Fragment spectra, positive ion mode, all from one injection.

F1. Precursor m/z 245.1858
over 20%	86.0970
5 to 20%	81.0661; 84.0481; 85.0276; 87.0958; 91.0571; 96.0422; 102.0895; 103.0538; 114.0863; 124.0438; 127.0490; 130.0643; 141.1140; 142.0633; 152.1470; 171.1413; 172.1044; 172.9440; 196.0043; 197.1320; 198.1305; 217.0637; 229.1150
C12H25N2O3+; most likely C12H24N2O3 as [M+H]+. No structure assigned. Class: Carboxylic acids and derivatives. Eluted at 127 s.
Peak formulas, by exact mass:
- 130.0643: C9H8N+
- 127.0490: C5H7N2O2+
- 103.0538: C8H7+
- 102.0895: C5H12NO+
- 86.0970: C5H12N+
- 85.0276: C4H5O2+
Ranked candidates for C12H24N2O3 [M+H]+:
- Leucylleucine, CC(C)CC(N)C(=O)NC(CC(C)C)C(=O)O 0.16
- H-Leu-Ile-OH, CCC(C)C(NC(=O)C(N)CC(C)C)C(=O)O 0.04
- other 0.80

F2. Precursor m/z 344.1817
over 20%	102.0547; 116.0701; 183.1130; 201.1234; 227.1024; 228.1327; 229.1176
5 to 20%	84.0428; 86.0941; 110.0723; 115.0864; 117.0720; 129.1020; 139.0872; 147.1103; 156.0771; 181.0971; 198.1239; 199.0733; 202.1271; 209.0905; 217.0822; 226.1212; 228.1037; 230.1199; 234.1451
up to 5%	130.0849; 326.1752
C15H26N3O6+; most likely C15H25N3O6 as [M+H]+. No structure assigned. Class: Carboxylic acids and derivatives. Eluted at 37 s.
Peak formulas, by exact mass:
- 229.1176: C10H17N2O4+
- 228.1327: C10H18N3O3+
- 227.1024: C10H15N2O4+
- 217.0822: C8H13N2O5+
- 209.0905: C10H13N2O3+
- 201.1234: C9H17N2O3+
- 199.0733: C13H11O2+
- 183.1130: C9H15N2O2+
- 181.0971: C9H13N2O2+
- 130.0849: C6H12NO2+
- 129.1020: C6H13N2O+
- 116.0701: C5H10NO2+
- 115.0864: C5H11N2O+
- 102.0547: C4H8NO2+
- 84.0428: C4H6NO+
Ranked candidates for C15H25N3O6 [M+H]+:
- Glu-Val-Pro, CC(C)C(NC(=O)C(N)CCC(=O)O)C(=O)N1CCCC1C(=O)O 0.47
- Val-Glu-Pro, CC(C)C(N)C(=O)NC(CCC(=O)O)C(=O)N1CCCC1C(=O)O 0.03
- other 0.50

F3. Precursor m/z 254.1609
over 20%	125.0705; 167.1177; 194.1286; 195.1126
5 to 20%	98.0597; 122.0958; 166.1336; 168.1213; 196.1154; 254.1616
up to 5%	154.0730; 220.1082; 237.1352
Ion formula C11H20N5O2+; adduct and structure open. Class: Carboxylic acids and derivatives. Eluted at 24 s.
Peak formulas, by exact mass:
- 254.1616: C11H20N5O2+ (precursor)
- 195.1126: C10H15N2O2+ (CH5N3 lost)
- 194.1286: C10H16N3O+ (CH4N2O lost)
- 167.1177: C9H15N2O+ (C2H5N3O lost)
- 166.1336: C9H16N3+ (C2H4N2O2 lost)
- 125.0705: C6H9N2O+
- 122.0958: C8H12N+
- 98.0597: C5H8NO+

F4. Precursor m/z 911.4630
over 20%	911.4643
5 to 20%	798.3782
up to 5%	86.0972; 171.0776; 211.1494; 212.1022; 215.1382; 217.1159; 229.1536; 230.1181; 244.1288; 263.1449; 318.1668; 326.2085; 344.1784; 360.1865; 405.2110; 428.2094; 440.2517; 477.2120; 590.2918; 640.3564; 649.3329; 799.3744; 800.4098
C46H64N8NaO10+; most likely C46H64N8O10 as [M+Na]+. No structure assigned. Class: Carboxylic acids and derivatives. This ion alone may not settle the call. Eluted at 302 s.
Peak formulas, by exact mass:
- 911.4643: C46H64N8NaO10+ (precursor)
- 171.0776: C10H12NaO+
- 86.0972: C5H12N+

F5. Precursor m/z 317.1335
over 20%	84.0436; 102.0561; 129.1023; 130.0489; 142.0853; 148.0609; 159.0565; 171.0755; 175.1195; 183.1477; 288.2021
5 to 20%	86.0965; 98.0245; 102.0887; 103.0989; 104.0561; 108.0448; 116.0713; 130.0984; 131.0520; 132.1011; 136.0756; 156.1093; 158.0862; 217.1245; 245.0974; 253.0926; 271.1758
C13H21N2O7+; most likely C13H20N2O7 as [M+H]+. No structure assigned. Class: Carboxylic acids and derivatives. Eluted at 146 s.
Peak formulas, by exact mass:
- 183.1477: C10H19N2O+
- 171.0755: C7H11N2O3+
- 142.0853: C7H12NO2+
- 136.0756: C8H10NO+
- 132.1011: C6H14NO2+
- 130.0489: C5H8NO3+
- 129.1023: C6H13N2O+
- 108.0448: C6H6NO+
- 86.0965: C5H12N+
- 84.0436: C4H6NO+

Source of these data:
Source: Staphylococcus aureus
Mass spectrometer: impact
Sample: method: positive polarity, MS2; medium: CA-MHB; time: 1.5 h; strain: LAC
Project: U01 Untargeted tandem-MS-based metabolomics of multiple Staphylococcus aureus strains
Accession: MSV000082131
